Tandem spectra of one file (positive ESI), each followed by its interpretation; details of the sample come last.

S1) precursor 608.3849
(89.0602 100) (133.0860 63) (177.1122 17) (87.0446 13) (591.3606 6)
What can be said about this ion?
[M+NH4]+ of C26H54O14. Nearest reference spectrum HO-PEG13-OH, OCCOCCOCCOCCOCCOCCOCCOCCOCCOCCOCCOCCOCCO; the fit is partial, so an isomer is as likely. Elutes at 4.1 min.
Annotated peaks: m/z 87.0446 C4H7O2+; m/z 89.0602 C4H9O2+; m/z 133.0860 C6H13O3+; m/z 177.1122 C8H17O4+

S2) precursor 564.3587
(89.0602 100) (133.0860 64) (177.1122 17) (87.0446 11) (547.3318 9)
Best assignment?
Neutral formula C24H50O13 ([M+NH4]+); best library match dodecaethylene glycol, SMILES OCCOCCOCCOCCOCCOCCOCCOCCOCCOCCOCCOCCO. Compound class: Organic oxygen compounds > Organooxygen compounds. Elutes at 4.1 min.
Annotated peaks: m/z 87.0446 C4H7O2+; m/z 89.0602 C4H9O2+ (*CCOCCO); m/z 133.0860 C6H13O3+ (*CCOCCOCCO); m/z 177.1122 C8H17O4+ (*CCOCCOCCOCCO); m/z 547.3318 C24H51O13+ (NH3 lost)

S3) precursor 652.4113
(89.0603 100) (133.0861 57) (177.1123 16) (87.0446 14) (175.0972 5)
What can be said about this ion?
Tentative: HO-PEG14-OH (C28H58O15, [M+NH4]+), OCCOCCOCCOCCOCCOCCOCCOCCOCCOCCOCCOCCOCCOCCO, or a close isomer. Elutes at 4.1 min.
Annotated peaks: m/z 87.0446 C4H7O2+; m/z 89.0603 C4H9O2+; m/z 133.0861 C6H13O3+; m/z 175.0972 C8H15O4+; m/z 177.1123 C8H17O4+

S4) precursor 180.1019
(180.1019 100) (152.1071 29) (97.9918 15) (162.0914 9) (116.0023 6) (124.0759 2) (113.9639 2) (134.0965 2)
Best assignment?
Composition C10H14NO2+; not identified further. May be an in-source fragment. Estimated probability 1.00. Elutes at 4.2 min.
Annotated peaks: m/z 124.0759 C7H10NO+ (C3H4O lost); m/z 134.0965 C9H12N+ (CH2O2 lost); m/z 152.1071 C9H14NO+ (CO lost); m/z 162.0914 C10H12NO+ (H2O lost); m/z 180.1019 C10H14NO2+ precursor

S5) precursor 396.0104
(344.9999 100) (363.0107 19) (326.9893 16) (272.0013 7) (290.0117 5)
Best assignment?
Unassigned. Elutes at 4.4 min.

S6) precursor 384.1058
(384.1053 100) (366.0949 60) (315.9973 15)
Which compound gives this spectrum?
No annotation. Elutes at 4.5 min.

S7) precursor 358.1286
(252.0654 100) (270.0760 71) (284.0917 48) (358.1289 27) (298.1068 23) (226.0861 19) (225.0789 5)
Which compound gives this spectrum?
Likely formula C19H19NO6 ([M+H]+, ion C19H20NO6+). Estimated probability 0.87. Elutes at 4.5 min.
Annotated peaks: m/z 226.0861 C14H12NO2+ (C5H8O4 lost); m/z 252.0654 C15H10NO3+ (C4H10O3 lost); m/z 270.0760 C15H12NO4+ (C4H8O2 lost); m/z 284.0917 C16H14NO4+ (C3H6O2 lost); m/z 358.1289 C19H20NO6+ precursor

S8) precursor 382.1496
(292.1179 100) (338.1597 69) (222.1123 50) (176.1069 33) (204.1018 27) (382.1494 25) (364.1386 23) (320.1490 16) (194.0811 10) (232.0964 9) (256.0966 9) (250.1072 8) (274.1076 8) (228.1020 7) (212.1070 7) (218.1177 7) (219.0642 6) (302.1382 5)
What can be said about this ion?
Likely formula C18H23NO8 ([M+H]+, ion C18H24NO8+). Estimated probability 0.86. Elutes at 4.5 min.
Annotated peaks: m/z 176.1069 C11H14NO+; m/z 194.0811 C10H12NO3+ (C8H12O5 lost); m/z 204.1018 C12H14NO2+ (C6H10O6 lost); m/z 212.1070 C14H14NO+ (C4H10O7 lost); m/z 218.1177 C13H16NO2+ (C5H8O6 lost); m/z 222.1123 C12H16NO3+ (C6H8O5 lost); m/z 228.1020 C14H14NO2+ (C4H10O6 lost); m/z 232.0964 C13H14NO3+ (C5H10O5 lost); m/z 250.1072 C13H16NO4+ (C5H8O4 lost); m/z 256.0966 C15H14NO3+ (C3H10O5 lost); m/z 274.1076 C15H16NO4+ (C3H8O4 lost); m/z 292.1179 C15H18NO5+ (C3H6O3 lost); m/z 302.1382 C17H20NO4+ (CH4O4 lost); m/z 320.1490 C17H22NO5+ (CH2O3 lost); m/z 338.1597 C17H24NO6+ (CO2 lost); m/z 364.1386 C18H22NO7+ (H2O lost); m/z 382.1494 C18H24NO8+ precursor

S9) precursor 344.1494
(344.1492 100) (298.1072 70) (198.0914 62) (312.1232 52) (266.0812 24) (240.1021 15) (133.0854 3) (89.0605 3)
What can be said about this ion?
Likely formula C19H21NO5 ([M+H]+, ion C19H22NO5+). Estimated probability 0.91. Elutes at 4.6 min.
Annotated peaks: m/z 198.0914 C13H12NO+ (C6H10O4 lost); m/z 240.1021 C15H14NO2+ (C4H8O3 lost); m/z 266.0812 C16H12NO3+ (C3H10O2 lost); m/z 298.1072 C17H16NO4+ (C2H6O lost); m/z 312.1232 C18H18NO4+ (CH4O lost); m/z 344.1492 C19H22NO5+ precursor

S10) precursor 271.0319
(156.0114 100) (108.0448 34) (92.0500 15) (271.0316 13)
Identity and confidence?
Level 2: sulfamethizole | C9H10N4O2S2 | [M+H]+ | Cc1nnc(NS(=O)(=O)c2ccc(N)cc2)s1. Elutes at 4.6 min.
Annotated peaks: m/z 92.0500 C6H6N+ (*c1ccc(N)cc1); m/z 108.0448 C6H6NO+ (C3H5N3OS2 lost); m/z 156.0114 C6H6NO2S+ (*S(=O)(=O)c1ccc(N)cc1); m/z 271.0316 C9H11N4O2S2+ precursor

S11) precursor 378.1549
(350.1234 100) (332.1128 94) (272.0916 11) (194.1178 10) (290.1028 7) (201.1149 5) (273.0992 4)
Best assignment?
Tentative composition C19H24NO7+. Estimated probability 0.75. Elutes at 4.7 min.
Annotated peaks: m/z 194.1178 C11H16NO2+ (C8H8O5 lost); m/z 272.0916 C15H14NO4+ (C4H10O3 lost); m/z 290.1028 C15H16NO5+ (C4H8O2 lost); m/z 332.1128 C17H18NO6+ (C2H6O lost); m/z 350.1234 C17H20NO7+ (C2H4 lost)

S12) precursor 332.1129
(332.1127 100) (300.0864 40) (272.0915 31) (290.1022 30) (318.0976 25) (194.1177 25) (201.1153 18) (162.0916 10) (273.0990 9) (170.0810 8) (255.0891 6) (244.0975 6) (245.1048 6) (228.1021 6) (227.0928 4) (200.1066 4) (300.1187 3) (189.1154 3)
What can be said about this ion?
Tentative composition C17H18NO6+. Estimated probability 0.60. Elutes at 4.7 min.
Annotated peaks: m/z 162.0916 C10H12NO+ (C7H6O5 lost); m/z 170.0810 C8H12NO3+ (C9H6O3 lost); m/z 200.1066 C13H14NO+ (C4H4O5 lost); m/z 201.1153 C13H15NO+•; m/z 228.1021 C14H14NO2+ (C3H4O4 lost); m/z 244.0975 C14H14NO3+ (C3H4O3 lost); m/z 245.1048 C14H15NO3+•; m/z 255.0891 C15H13NO3+•; m/z 272.0915 C15H14NO4+ (C2H4O2 lost); m/z 290.1022 C15H16NO5+ (C2H2O lost); m/z 300.0864 C16H14NO5+ (CH4O lost); m/z 318.0976 C16H16NO6+ (CH2 lost); m/z 332.1127 C17H18NO6+ precursor

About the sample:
Instrument: Q Exactive
Study design: Functional metabolomics of solid-phase extracted (PPL) dissolved organic matter from California Current Ecosystem seawater. Native spray mass spectrometry with iron addition is used to detect metal-binding compounds such as siderophores.
Preparation in this study: PPL solid-phase extracts of seawater, native spray infusion with iron addition, Q Exactive mass spectrometer.
Run type: pooled QC
Method: native spray with iron addition, Q Exactive
Data set: CCE 2017 Functional Metabolomics (Native Spray - Iron Addition)
Keywords: DOM, Ocean, Siderophores
